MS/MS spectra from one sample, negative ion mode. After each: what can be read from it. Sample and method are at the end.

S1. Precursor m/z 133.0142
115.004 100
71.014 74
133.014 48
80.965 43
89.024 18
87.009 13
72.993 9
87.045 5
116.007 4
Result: Main product ions: 115.004 C4H3O4-, 89.024 C3H5O3-, 87.009 C3H3O3-, 71.014 C3H3O2-. The ion is C4H5O5-. Confidence 1.00. Retention 8 s. CE 30.

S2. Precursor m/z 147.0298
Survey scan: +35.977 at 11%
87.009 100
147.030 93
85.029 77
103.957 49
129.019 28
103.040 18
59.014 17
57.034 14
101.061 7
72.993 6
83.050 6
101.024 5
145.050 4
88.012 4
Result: Peaks explained: 129.019 C5H5O4-, 103.040 C4H7O3-, 87.009 C3H3O3-, 85.029 C4H5O2-. The ion is C5H7O5-. Likely class: Fatty Acyls. Confidence 1.00. Retention 10 s. CE 30.

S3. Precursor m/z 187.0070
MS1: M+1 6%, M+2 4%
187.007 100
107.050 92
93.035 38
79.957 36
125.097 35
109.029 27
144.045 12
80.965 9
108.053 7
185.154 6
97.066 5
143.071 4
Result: Assigned ions: 107.050 C7H7O-, 93.035 C6H5O-. C7H7O4S-; most likely C7H8O4S as [M-H]-. No structure assigned. Likely class: Organic sulfuric acids and derivatives. Confidence 0.99. Retention 45 s. CE 30.
Chance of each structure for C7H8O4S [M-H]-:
p-Cresol sulfate, Cc1ccc(OS(=O)(=O)O)cc1 0.23
o-cresol sulfate, Cc1ccccc1OS(=O)(=O)O 0.07
(3-methylphenyl) hydrogen sulfate, Cc1cccc(OS(=O)(=O)O)c1 0.03
none of these 0.67

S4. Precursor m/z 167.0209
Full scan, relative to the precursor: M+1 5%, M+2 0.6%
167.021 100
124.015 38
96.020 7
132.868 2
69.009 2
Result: Fragments: 124.015 C4H2N3O2-, 96.020 C3H2N3O-, 69.009 C2HN2O-. [M-H]-, C5H4N4O3, O=c1[nH]c(=O)c2[nH]c(=O)[nH]c2[nH]1, Uric acid [level 2]. Retention 46 s. CE 30.

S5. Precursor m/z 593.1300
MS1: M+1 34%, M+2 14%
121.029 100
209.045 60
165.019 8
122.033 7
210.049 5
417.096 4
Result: Assigned ions: 417.096 C24H17O7-, 209.045 C10H9O5-, 165.019 C8H5O4-, 121.029 C7H5O2-. C30H25O13-; most likely C30H26O13 as [M-H]-. No structure assigned. Confidence 0.93. Retention 47 s. CE 30.
Chance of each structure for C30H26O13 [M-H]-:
O=C(O)c1ccc(C(=O)OCCOC(=O)c2ccc(C(=O)OCCOC(=O)c3ccc(C(=O)OCCO)cc3)cc2)cc1 0.29
none of these 0.71

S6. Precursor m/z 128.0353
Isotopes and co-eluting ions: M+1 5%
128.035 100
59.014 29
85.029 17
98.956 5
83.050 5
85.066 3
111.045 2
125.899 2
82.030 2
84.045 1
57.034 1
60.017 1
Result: Fragments: 85.029 C4H5O2-, 82.030 C4H4NO-, 59.014 C2H3O2-. The ion is C5H6NO3-. Confidence 1.00. Retention 47 s. CE 30.

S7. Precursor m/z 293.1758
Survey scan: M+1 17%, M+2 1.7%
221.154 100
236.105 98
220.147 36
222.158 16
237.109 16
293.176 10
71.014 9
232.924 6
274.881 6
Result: Assigned ions: 221.154 C14H21O2-, 71.014 C3H3O2-. The ion is C17H25O4-. Confidence 1.00. Retention 51 s. CE 30.

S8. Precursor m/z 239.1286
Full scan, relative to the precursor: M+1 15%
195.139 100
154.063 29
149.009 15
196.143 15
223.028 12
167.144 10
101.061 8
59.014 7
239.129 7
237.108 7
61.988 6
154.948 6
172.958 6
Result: Fragment formulas: 195.139 C12H19O2-, 167.144 C11H19O-, 101.061 C5H9O2-, 59.014 C2H3O2-. C13H19O4-; most likely C13H20O4 as [M-H]-. No structure assigned. Confidence 0.94. Retention 54 s. CE 30.
Chance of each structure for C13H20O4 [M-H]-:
CC(C)CC(=O)C1=C(O)C(CC(C)C)OC1=O 0.07
CC(C)(C)C(=O)C1(O)OC(=O)C=C1C(C)(C)C (in silico) 0.07
none of these 0.86

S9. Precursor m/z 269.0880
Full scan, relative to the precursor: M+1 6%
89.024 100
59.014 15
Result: Peaks explained: 89.024 C3H5O3-, 59.014 C2H3O2-. The ion is C9H17O9-. Confidence 0.99. Retention 56 s. CE 30.

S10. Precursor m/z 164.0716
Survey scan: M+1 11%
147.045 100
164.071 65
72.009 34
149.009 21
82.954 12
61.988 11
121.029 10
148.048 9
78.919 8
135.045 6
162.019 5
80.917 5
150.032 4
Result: Main product ions: 147.045 C9H7O2-, 135.045 C8H7O2-, 121.029 C7H5O2-, 72.009 C2H2NO2-. The ion is C9H10NO2-. Confidence 1.00. Retention 68 s. CE 30.

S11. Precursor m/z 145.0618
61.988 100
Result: The ion is C5H9N2O3-. Confidence 1.00. Retention 70 s. CE 30.

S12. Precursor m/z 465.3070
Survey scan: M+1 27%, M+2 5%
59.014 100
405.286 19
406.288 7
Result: Fragments: 405.286 C21H41O7-, 59.014 C2H3O2-. Precursor ion composition C23H45O9-; no structure assigned. Retention 111 s. CE 30.

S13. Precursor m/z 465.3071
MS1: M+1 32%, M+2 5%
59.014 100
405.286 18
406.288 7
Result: Peaks explained: 405.286 C21H41O7-, 59.014 C2H3O2-. Level 4: C23H45O9-. Retention 183 s. CE 30.

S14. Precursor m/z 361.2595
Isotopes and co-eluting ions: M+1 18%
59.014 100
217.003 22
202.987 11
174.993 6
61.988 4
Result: The ion is C19H37O6-. Confidence 0.94. Retention 226 s. CE 30.

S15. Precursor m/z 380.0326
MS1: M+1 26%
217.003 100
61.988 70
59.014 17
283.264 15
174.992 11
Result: Formula only (level 4): ion C16H9F3N3O3S-; adduct uncertain. Retention 329 s. CE 30.

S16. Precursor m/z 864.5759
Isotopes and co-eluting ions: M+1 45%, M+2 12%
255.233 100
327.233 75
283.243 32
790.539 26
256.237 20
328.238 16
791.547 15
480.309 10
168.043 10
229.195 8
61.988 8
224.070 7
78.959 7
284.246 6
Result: Peaks explained: 327.233 C22H31O2-, 255.233 C16H31O2-. Level 3: PC 16:0_22:6 | C46H80NO8P | [M+CH3COO]-. Double-bond positions are not determined. Retention 551 s. CE 30.

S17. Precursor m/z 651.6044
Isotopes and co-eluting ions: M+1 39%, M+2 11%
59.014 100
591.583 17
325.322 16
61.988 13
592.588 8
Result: Fragment formulas: 591.583 C38H75N2O2-, 325.322 C20H41N2O-, 59.014 C2H3O2-. The ion is C40H79N2O4-. Confidence 0.93. Retention 660 s. CE 30.

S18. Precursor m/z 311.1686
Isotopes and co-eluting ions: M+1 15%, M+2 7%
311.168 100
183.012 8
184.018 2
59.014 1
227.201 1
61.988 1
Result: Main product ions: 183.012 C8H7O3S-, 59.014 C2H3O2-. C17H27O3S-; most likely C17H28O3S as [M-H]-. No structure assigned. Confidence 0.79. Retention 717 s. CE 30.
Chance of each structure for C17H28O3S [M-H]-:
4-undecan-3-ylbenzenesulfonic acid, CCCCCCCCC(CC)c1ccc(S(=O)(=O)O)cc1 0.37
4-undecylbenzenesulfonic acid, CCCCCCCCCCCc1ccc(S(=O)(=O)O)cc1 0.08
C11-LAS, CCCCCCC(CCCC)c1ccc(S(=O)(=O)O)cc1 0.05
none of these 0.50

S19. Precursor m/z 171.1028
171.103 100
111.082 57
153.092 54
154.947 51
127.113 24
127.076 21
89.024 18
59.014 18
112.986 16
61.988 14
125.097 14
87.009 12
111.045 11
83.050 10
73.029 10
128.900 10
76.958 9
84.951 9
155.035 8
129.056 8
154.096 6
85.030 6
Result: Main product ions: 153.092 C9H13O2-, 127.113 C8H15O-, 127.076 C7H11O2-, 111.082 C7H11O-, 89.024 C3H5O3-, 59.014 C2H3O2-. The ion is C9H15O3-. Confidence 0.92. Retention 724 s. CE 30.

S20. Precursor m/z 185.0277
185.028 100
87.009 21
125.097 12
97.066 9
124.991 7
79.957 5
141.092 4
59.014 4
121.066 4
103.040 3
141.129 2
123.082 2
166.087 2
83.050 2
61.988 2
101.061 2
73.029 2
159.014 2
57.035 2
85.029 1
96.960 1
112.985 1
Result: Peaks explained: 97.066 C6H9O-, 87.009 C3H3O3-. C8H9O3S-; most likely C8H10O3S as [M-H]-. No structure assigned. Confidence 0.96. Retention 733 s. CE 30.
Chance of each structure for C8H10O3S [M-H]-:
4-ethylphenylsulfonic acid, CCc1ccc(S(=O)(=O)O)cc1 0.10
2,4-Dimethylbenzenesulfonic acid, Cc1ccc(S(=O)(=O)O)c(C)c1 0.04
none of these 0.86

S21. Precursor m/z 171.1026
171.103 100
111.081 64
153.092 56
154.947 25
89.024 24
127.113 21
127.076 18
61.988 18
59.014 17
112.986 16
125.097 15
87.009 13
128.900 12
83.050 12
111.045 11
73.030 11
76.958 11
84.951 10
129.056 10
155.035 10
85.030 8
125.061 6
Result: Fragments: 153.092 C9H13O2-, 127.113 C8H15O-, 127.076 C7H11O2-, 111.081 C7H11O-, 89.024 C3H5O3-, 59.014 C2H3O2-. The ion is C9H15O3-. Confidence 0.92. Retention 757 s. CE 30.

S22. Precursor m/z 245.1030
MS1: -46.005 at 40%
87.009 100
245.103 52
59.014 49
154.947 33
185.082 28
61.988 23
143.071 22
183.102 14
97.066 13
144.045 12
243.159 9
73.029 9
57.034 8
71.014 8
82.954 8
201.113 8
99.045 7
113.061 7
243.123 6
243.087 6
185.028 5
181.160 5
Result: Fragment formulas: 87.009 C3H3O3-, 59.014 C2H3O2-. The ion is C11H17O6-. Confidence 0.90. Retention 785 s. CE 30.

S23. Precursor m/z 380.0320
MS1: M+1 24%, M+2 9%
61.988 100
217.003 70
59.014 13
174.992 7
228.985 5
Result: Formula only (level 4): ion C16H9F3N3O3S-; adduct uncertain. Retention 830 s. CE 30.

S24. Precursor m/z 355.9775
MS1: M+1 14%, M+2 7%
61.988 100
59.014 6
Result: Precursor ion composition C14H5ClF2NO6-; no structure assigned. Retention 831 s. CE 30.

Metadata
Organism: Homo sapiens
Mass spectrometer: Thermo Q Exactive Orbitrap
Preparation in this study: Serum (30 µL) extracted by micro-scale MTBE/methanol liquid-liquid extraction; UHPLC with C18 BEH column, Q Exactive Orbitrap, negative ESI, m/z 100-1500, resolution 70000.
Material: blood serum
Treatment: ayahuasca
Clinical group: treatment-resistant depression
Sample metadata: sample source: Blood serum; chromatography: Reversed phase; ACQUITY UPLC BEH C18 (50 x 2.1 mm, 1.7 µm)
Title: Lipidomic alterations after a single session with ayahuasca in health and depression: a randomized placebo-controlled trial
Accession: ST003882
